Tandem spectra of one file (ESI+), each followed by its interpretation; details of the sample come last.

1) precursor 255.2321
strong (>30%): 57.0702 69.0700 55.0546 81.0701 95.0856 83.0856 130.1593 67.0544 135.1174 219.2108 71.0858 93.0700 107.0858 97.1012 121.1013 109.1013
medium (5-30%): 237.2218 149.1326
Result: Lipid FA 16:1 (C16H30O2, [M+H]+), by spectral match. Elutes at 345 s.
Peak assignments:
- 237.2218: C16H29O+
- 135.1174: C10H15+
- 121.1013: C9H13+
- 109.1013: C8H13+
- 107.0858: C8H11+
- 97.1012: C7H13+
- 95.0856: C7H11+
- 93.0700: C7H9+
- 83.0856: C6H11+
- 81.0701: C6H9+
- 71.0858: C5H11+
- 69.0700: C5H9+
- 67.0544: C5H7+
- 57.0702: C4H9+
- 55.0546: C4H7+

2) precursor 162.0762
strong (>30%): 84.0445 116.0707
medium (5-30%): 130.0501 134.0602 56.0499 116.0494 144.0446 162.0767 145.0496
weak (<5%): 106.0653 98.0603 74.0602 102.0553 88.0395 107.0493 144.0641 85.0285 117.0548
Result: Level 3: C6H11NO4 | [M+H]+ | Glutamic acid gamma methyl ester or isomer | COC(=O)CCC(N)C(=O)O. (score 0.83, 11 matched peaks). Elutes at 343 s.
Peak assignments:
- 162.0767: C6H12NO4+ (precursor)
- 145.0496: C6H9O4+
- 130.0501: C5H8NO3+
- 116.0707: C5H10NO2+
- 102.0553: C4H8NO2+
- 98.0603: C5H8NO+
- 85.0285: C4H5O2+
- 84.0445: C4H6NO+
- 56.0499: C3H6N+

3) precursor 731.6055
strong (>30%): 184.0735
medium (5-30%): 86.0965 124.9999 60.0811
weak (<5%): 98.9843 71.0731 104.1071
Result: Lipid: SM 36:1;O2 (C41H83N2O6P, [M+H]+). Elutes at 349 s.
Peak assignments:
- 184.0735: C5H15NO4P+
- 124.9999: C2H6O4P+
- 86.0965: C5H12N+
- 60.0811: C3H10N+

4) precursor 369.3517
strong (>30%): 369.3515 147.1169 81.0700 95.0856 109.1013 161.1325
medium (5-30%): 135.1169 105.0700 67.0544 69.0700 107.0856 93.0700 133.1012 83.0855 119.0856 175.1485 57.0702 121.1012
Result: Ion formula C27H45+; adduct and structure open. Estimated probability 1.00. Elutes at 341 s.
Peak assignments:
- 369.3515: C27H45+ (precursor)
- 175.1485: C13H19+
- 161.1325: C12H17+
- 147.1169: C11H15+
- 135.1169: C10H15+
- 133.1012: C10H13+
- 121.1012: C9H13+
- 119.0856: C9H11+
- 109.1013: C8H13+
- 107.0856: C8H11+
- 105.0700: C8H9+
- 95.0856: C7H11+
- 93.0700: C7H9+
- 83.0855: C6H11+
- 81.0700: C6H9+
- 69.0700: C5H9+
- 67.0544: C5H7+
- 57.0702: C4H9+

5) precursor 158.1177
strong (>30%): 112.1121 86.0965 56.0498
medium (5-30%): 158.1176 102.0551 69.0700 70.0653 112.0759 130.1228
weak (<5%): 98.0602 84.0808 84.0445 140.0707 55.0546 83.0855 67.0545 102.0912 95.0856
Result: Ion C8H16NO2+, likely [M+H]+ of C8H15NO2; structure open. Estimated probability 0.88. Elutes at 340 s.
Ranked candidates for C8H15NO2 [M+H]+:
- 2-(ethenylamino)-4-methylpentanoic acid, C=CNC(CC(C)C)C(=O)O: 0.13
- 2-methyl-4-(2-methylpropyl)-1,3-oxazolidin-5-one, CC(C)CC1NC(C)OC1=O: 0.04
- none of these: 0.83
Peak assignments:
- 158.1176: C8H16NO2+ (precursor)
- 130.1228: C7H16NO+
- 112.1121: C7H14N+
- 112.0759: C6H10NO+
- 102.0551: C4H8NO2+
- 98.0602: C5H8NO+
- 86.0965: C5H12N+
- 70.0653: C4H8N+
- 69.0700: C5H9+
- 56.0498: C3H6N+

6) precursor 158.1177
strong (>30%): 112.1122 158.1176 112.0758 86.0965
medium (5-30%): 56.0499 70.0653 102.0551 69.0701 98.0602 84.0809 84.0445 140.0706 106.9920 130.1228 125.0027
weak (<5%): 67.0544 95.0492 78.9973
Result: Ion C8H16NO2+, likely [M+H]+ of C8H15NO2; structure open. Estimated probability 0.85. Elutes at 364 s.
Ranked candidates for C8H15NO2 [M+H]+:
- 2-(ethenylamino)-4-methylpentanoic acid, C=CNC(CC(C)C)C(=O)O: 0.13
- 2-methyl-4-(2-methylpropyl)-1,3-oxazolidin-5-one, CC(C)CC1NC(C)OC1=O: 0.04
- none of these: 0.83
Peak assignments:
- 158.1176: C8H16NO2+ (precursor)
- 130.1228: C7H16NO+
- 112.1122: C7H14N+
- 112.0758: C6H10NO+
- 102.0551: C4H8NO2+
- 98.0602: C5H8NO+
- 86.0965: C5H12N+
- 84.0809: C5H10N+
- 84.0445: C4H6NO+
- 70.0653: C4H8N+
- 69.0701: C5H9+
- 56.0499: C3H6N+

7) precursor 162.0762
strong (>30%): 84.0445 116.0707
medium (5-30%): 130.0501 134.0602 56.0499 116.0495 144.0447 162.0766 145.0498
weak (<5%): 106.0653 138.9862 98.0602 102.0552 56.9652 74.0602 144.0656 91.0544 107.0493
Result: C6H11NO4, [M+H]+: Glutamic acid gamma methyl ester or an isomer (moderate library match). COC(=O)CCC(N)C(=O)O. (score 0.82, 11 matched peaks). Elutes at 360 s.
Peak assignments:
- 162.0766: C6H12NO4+ (precursor)
- 145.0498: C6H9O4+
- 144.0656: C6H10NO3+
- 130.0501: C5H8NO3+
- 116.0707: C5H10NO2+
- 102.0552: C4H8NO2+
- 98.0602: C5H8NO+
- 84.0445: C4H6NO+
- 56.0499: C3H6N+

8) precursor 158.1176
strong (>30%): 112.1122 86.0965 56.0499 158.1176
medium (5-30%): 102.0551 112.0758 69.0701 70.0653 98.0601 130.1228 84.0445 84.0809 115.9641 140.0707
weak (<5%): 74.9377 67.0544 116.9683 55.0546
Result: Ion C8H16NO2+, likely [M+H]+ of C8H15NO2; structure open. Estimated probability 0.86. Elutes at 353 s.
Ranked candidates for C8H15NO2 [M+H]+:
- 2-(ethenylamino)-4-methylpentanoic acid, C=CNC(CC(C)C)C(=O)O: 0.13
- 2-methyl-4-(2-methylpropyl)-1,3-oxazolidin-5-one, CC(C)CC1NC(C)OC1=O: 0.04
- none of these: 0.83
Peak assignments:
- 158.1176: C8H16NO2+ (precursor)
- 130.1228: C7H16NO+
- 112.1122: C7H14N+
- 112.0758: C6H10NO+
- 102.0551: C4H8NO2+
- 98.0601: C5H8NO+
- 86.0965: C5H12N+
- 84.0809: C5H10N+
- 84.0445: C4H6NO+
- 70.0653: C4H8N+
- 69.0701: C5H9+
- 56.0499: C3H6N+

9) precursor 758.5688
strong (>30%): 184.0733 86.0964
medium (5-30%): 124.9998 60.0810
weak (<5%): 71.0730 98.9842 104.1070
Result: PC 34:2, C42H80NO8P, [M+H]+; phosphatidylcholine by its class-specific fragments. Elutes at 342 s.
Peak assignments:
- 184.0733: C5H15NO4P+
- 124.9998: C2H6O4P+
- 86.0964: C5H12N+
- 60.0810: C3H10N+

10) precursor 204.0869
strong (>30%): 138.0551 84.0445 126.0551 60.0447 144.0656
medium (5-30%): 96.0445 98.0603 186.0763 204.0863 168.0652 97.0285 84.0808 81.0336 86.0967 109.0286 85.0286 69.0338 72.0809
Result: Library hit: N-acetylglucosamine; C8H15NO6; [M+H-H2O]+; CC(O)=NC1C(O)OC(CO)C(O)C1O. Could also be N-Acetyl-D-Mannosamine (CC(=O)NC(C=O)C(O)C(O)C(O)CO). Elutes at 344 s.
Peak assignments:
- 204.0863: C8H14NO5+ (precursor)
- 186.0763: C8H12NO4+
- 168.0652: C8H10NO3+
- 144.0656: C6H10NO3+
- 138.0551: C7H8NO2+
- 126.0551: C6H8NO2+
- 109.0286: C6H5O2+
- 98.0603: C5H8NO+
- 97.0285: C5H5O2+
- 96.0445: C5H6NO+
- 84.0445: C4H6NO+
- 81.0336: C5H5O+
- 60.0447: C2H6NO+

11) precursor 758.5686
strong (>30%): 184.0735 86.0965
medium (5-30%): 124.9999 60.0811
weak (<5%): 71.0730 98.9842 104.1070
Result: [M+H]+ of PC 34:2, C42H80NO8P (rule-based lipid annotation). Elutes at 353 s.
Peak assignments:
- 184.0735: C5H15NO4P+
- 124.9999: C2H6O4P+
- 86.0965: C5H12N+
- 60.0811: C3H10N+

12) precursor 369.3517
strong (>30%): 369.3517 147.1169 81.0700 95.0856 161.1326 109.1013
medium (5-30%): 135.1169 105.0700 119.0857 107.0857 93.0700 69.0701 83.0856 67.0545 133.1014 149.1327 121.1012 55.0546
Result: Ion formula C27H45+; adduct and structure open. Likely class: Steroids and steroid derivatives. Estimated probability 1.00. Elutes at 384 s.
Peak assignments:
- 369.3517: C27H45+ (precursor)
- 161.1326: C12H17+
- 149.1327: C11H17+
- 147.1169: C11H15+
- 135.1169: C10H15+
- 133.1014: C10H13+
- 121.1012: C9H13+
- 119.0857: C9H11+
- 109.1013: C8H13+
- 107.0857: C8H11+
- 105.0700: C8H9+
- 95.0856: C7H11+
- 93.0700: C7H9+
- 83.0856: C6H11+
- 81.0700: C6H9+
- 69.0701: C5H9+
- 67.0545: C5H7+
- 55.0546: C4H7+

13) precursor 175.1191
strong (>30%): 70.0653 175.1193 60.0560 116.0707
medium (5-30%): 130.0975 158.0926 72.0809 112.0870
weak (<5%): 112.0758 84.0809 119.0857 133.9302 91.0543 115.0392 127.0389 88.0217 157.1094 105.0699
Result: Level 2: Arginine | C6H14N4O2 | [M+H]+ | N=C(N)NCCCC(N)C(=O)O. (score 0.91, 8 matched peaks). Elutes at 341 s.
Peak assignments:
- 175.1193: C6H15N4O2+ (precursor)
- 158.0926: C6H12N3O2+
- 130.0975: C5H12N3O+
- 116.0707: C5H10NO2+
- 112.0870: C5H10N3+
- 72.0809: C4H10N+
- 70.0653: C4H8N+

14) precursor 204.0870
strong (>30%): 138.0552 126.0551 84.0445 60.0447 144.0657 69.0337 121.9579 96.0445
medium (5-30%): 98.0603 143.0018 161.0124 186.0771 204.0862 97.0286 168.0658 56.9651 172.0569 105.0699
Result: Ion formula C8H14NO5+; adduct and structure open. Estimated probability 1.00. Elutes at 355 s.
Peak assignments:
- 204.0862: C8H14NO5+ (precursor)
- 186.0771: C8H12NO4+
- 168.0658: C8H10NO3+
- 144.0657: C6H10NO3+
- 138.0552: C7H8NO2+
- 126.0551: C6H8NO2+
- 98.0603: C5H8NO+
- 97.0286: C5H5O2+
- 96.0445: C5H6NO+
- 84.0445: C4H6NO+
- 69.0337: C4H5O+
- 60.0447: C2H6NO+

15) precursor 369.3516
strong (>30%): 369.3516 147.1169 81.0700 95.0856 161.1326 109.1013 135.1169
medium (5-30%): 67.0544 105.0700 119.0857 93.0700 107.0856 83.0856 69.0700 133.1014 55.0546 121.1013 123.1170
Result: Ion formula C27H45+; adduct and structure open. Likely class: Steroids and steroid derivatives. Estimated probability 1.00. Elutes at 363 s.
Peak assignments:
- 369.3516: C27H45+ (precursor)
- 161.1326: C12H17+
- 147.1169: C11H15+
- 135.1169: C10H15+
- 133.1014: C10H13+
- 123.1170: C9H15+
- 121.1013: C9H13+
- 119.0857: C9H11+
- 109.1013: C8H13+
- 107.0856: C8H11+
- 105.0700: C8H9+
- 95.0856: C7H11+
- 93.0700: C7H9+
- 83.0856: C6H11+
- 81.0700: C6H9+
- 69.0700: C5H9+
- 67.0544: C5H7+
- 55.0546: C4H7+

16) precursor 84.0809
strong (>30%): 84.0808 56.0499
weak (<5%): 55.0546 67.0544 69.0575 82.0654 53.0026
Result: Ion formula C5H10N+; adduct and structure open. Estimated probability 1.00. Elutes at 384 s.
Peak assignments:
- 84.0808: C5H10N+ (precursor)
- 67.0544: C5H7+
- 56.0499: C3H6N+
- 55.0546: C4H7+

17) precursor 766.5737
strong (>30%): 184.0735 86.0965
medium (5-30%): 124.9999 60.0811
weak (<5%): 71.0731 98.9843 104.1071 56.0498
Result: ether phosphatidylcholine; PC O-36:5; C44H80NO7P; [M+H]+. Elutes at 345 s.
Peak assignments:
- 184.0735: C5H15NO4P+
- 124.9999: C2H6O4P+
- 86.0965: C5H12N+
- 60.0811: C3H10N+

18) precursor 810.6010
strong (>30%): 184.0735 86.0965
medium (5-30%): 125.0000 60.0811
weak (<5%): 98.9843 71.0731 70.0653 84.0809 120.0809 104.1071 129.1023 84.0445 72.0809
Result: [M+H]+ of PC 38:4, C46H84NO8P (rule-based lipid annotation). Sum composition; the individual chains are not resolved. Elutes at 354 s.
Peak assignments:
- 184.0735: C5H15NO4P+
- 125.0000: C2H6O4P+
- 86.0965: C5H12N+
- 60.0811: C3H10N+

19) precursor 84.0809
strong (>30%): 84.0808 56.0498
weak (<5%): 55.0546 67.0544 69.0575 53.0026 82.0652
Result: Ion formula C5H10N+; adduct and structure open. Estimated probability 1.00. Elutes at 373 s.
Peak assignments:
- 84.0808: C5H10N+ (precursor)
- 67.0544: C5H7+
- 56.0498: C3H6N+
- 55.0546: C4H7+

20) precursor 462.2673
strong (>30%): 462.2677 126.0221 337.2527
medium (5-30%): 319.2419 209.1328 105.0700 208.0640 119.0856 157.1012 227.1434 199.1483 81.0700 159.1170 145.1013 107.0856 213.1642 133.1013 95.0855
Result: Level 3: related to the [M+H-2H2O]+ ion of Taurocholic acid, CC(CCC(=O)NCCS(=O)(=O)O)C1CCC2C3C(O)CC4CC(O)CCC4(C)C3CC(O)C12C, with -H2O (-18.0106 Da). (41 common, 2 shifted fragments) Ion formula C26H40NO4S+. The link is tentative. Elutes at 359 s.
Peak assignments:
- 462.2677: C26H40NO4S+ (precursor)
- 337.2527: C24H33O+
- 319.2419: C24H31+
- 213.1642: C16H21+
- 209.1328: C16H17+
- 208.0640: C7H14NO4S+
- 199.1483: C15H19+
- 159.1170: C12H15+
- 157.1012: C12H13+
- 145.1013: C11H13+
- 133.1013: C10H13+
- 126.0221: C2H8NO3S+
- 119.0856: C9H11+
- 107.0856: C8H11+
- 105.0700: C8H9+
- 95.0855: C7H11+
- 81.0700: C6H9+

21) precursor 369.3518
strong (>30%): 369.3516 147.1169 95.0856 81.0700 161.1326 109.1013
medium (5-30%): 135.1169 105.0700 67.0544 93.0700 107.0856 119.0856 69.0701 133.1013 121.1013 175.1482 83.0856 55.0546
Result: Ion formula C27H45+; adduct and structure open. Estimated probability 1.00. Elutes at 352 s.
Peak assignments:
- 369.3516: C27H45+ (precursor)
- 175.1482: C13H19+
- 161.1326: C12H17+
- 147.1169: C11H15+
- 135.1169: C10H15+
- 133.1013: C10H13+
- 121.1013: C9H13+
- 119.0856: C9H11+
- 109.1013: C8H13+
- 107.0856: C8H11+
- 105.0700: C8H9+
- 95.0856: C7H11+
- 93.0700: C7H9+
- 83.0856: C6H11+
- 81.0700: C6H9+
- 69.0701: C5H9+
- 67.0544: C5H7+
- 55.0546: C4H7+

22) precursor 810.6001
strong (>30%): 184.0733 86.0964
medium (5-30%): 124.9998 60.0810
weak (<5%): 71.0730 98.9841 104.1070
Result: Fragments are those of a phosphatidylcholine. Mass fits PC 38:4, C46H84NO8P, as [M+H]+. Elutes at 343 s.
Peak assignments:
- 184.0733: C5H15NO4P+
- 124.9998: C2H6O4P+
- 86.0964: C5H12N+
- 60.0810: C3H10N+

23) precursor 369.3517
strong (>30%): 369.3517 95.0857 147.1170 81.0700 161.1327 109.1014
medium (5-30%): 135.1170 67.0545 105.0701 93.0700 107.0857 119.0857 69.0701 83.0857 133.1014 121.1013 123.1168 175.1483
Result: Ion formula C27H45+; adduct and structure open. Estimated probability 1.00. Elutes at 374 s.
Peak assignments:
- 369.3517: C27H45+ (precursor)
- 175.1483: C13H19+
- 161.1327: C12H17+
- 147.1170: C11H15+
- 135.1170: C10H15+
- 133.1014: C10H13+
- 123.1168: C9H15+
- 121.1013: C9H13+
- 119.0857: C9H11+
- 109.1014: C8H13+
- 107.0857: C8H11+
- 105.0701: C8H9+
- 95.0857: C7H11+
- 93.0700: C7H9+
- 83.0857: C6H11+
- 81.0700: C6H9+
- 69.0701: C5H9+
- 67.0545: C5H7+

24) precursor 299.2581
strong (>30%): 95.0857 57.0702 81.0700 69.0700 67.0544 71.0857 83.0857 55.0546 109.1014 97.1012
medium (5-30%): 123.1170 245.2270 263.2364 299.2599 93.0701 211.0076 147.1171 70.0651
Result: Formula only (level 4): ion C18H35O3+; adduct uncertain. Elutes at 390 s.
Peak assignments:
- 299.2599: C18H35O3+ (precursor)
- 263.2364: C18H31O+
- 245.2270: C18H29+
- 147.1171: C11H15+
- 123.1170: C9H15+
- 109.1014: C8H13+
- 97.1012: C7H13+
- 95.0857: C7H11+
- 93.0701: C7H9+
- 83.0857: C6H11+
- 81.0700: C6H9+
- 71.0857: C5H11+
- 69.0700: C5H9+
- 67.0544: C5H7+
- 57.0702: C4H9+
- 55.0546: C4H7+

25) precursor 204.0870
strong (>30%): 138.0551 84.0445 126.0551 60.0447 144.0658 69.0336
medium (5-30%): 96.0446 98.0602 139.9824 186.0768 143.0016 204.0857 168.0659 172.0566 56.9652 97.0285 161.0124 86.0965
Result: Ion formula C8H14NO5+; adduct and structure open. Estimated probability 1.00. Elutes at 366 s.
Peak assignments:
- 204.0857: C8H14NO5+ (precursor)
- 186.0768: C8H12NO4+
- 168.0659: C8H10NO3+
- 144.0658: C6H10NO3+
- 138.0551: C7H8NO2+
- 126.0551: C6H8NO2+
- 98.0602: C5H8NO+
- 97.0285: C5H5O2+
- 96.0446: C5H6NO+
- 86.0965: C5H12N+
- 84.0445: C4H6NO+
- 69.0336: C4H5O+
- 60.0447: C2H6NO+

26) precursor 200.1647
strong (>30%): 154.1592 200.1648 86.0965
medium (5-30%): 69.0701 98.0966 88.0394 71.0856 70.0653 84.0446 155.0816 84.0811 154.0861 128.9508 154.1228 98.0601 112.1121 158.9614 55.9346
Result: Ion formula C11H22NO2+; adduct and structure open. Estimated probability 0.99. Elutes at 341 s.
Peak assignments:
- 200.1648: C11H22NO2+ (precursor)
- 154.1592: C10H20N+
- 154.1228: C9H16NO+
- 112.1121: C7H14N+
- 98.0966: C6H12N+
- 98.0601: C5H8NO+
- 88.0394: C3H6NO2+
- 86.0965: C5H12N+
- 84.0811: C5H10N+
- 84.0446: C4H6NO+
- 71.0856: C5H11+
- 70.0653: C4H8N+
- 69.0701: C5H9+

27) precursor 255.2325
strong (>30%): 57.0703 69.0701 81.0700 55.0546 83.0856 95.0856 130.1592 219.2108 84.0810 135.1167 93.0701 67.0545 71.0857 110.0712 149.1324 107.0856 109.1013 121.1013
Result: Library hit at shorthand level: FA 16:1 | C16H30O2 | [M+H]+. Elutes at 362 s.
Peak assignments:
- 135.1167: C10H15+
- 121.1013: C9H13+
- 109.1013: C8H13+
- 107.0856: C8H11+
- 95.0856: C7H11+
- 93.0701: C7H9+
- 83.0856: C6H11+
- 81.0700: C6H9+
- 71.0857: C5H11+
- 69.0701: C5H9+
- 67.0545: C5H7+
- 57.0703: C4H9+
- 55.0546: C4H7+

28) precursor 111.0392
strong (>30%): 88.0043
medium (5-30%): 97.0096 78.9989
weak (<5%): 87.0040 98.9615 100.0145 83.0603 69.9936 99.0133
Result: No annotation. Elutes at 354 s.

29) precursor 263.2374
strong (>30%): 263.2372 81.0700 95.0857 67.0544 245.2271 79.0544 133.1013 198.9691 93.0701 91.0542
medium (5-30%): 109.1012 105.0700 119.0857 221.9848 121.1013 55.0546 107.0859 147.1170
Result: The ion is best explained as C18H31O+. Elutes at 366 s.
Peak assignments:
- 263.2372: C18H31O+ (precursor)
- 245.2271: C18H29+
- 147.1170: C11H15+
- 133.1013: C10H13+
- 121.1013: C9H13+
- 119.0857: C9H11+
- 109.1012: C8H13+
- 107.0859: C8H11+
- 105.0700: C8H9+
- 95.0857: C7H11+
- 93.0701: C7H9+
- 91.0542: C7H7+
- 81.0700: C6H9+
- 79.0544: C6H7+
- 67.0544: C5H7+
- 55.0546: C4H7+

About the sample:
Organism or sample type: Mus musculus
Instrument: Q Exactive
Time: 12 days post infection
Setting: 7.5 cm from anus
Material: large intestine tissue
Method: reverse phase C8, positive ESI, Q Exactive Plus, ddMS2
Treatment: uninfected control
Health: healthy
Dataset: Mice GIMap Large-Intestine Positive
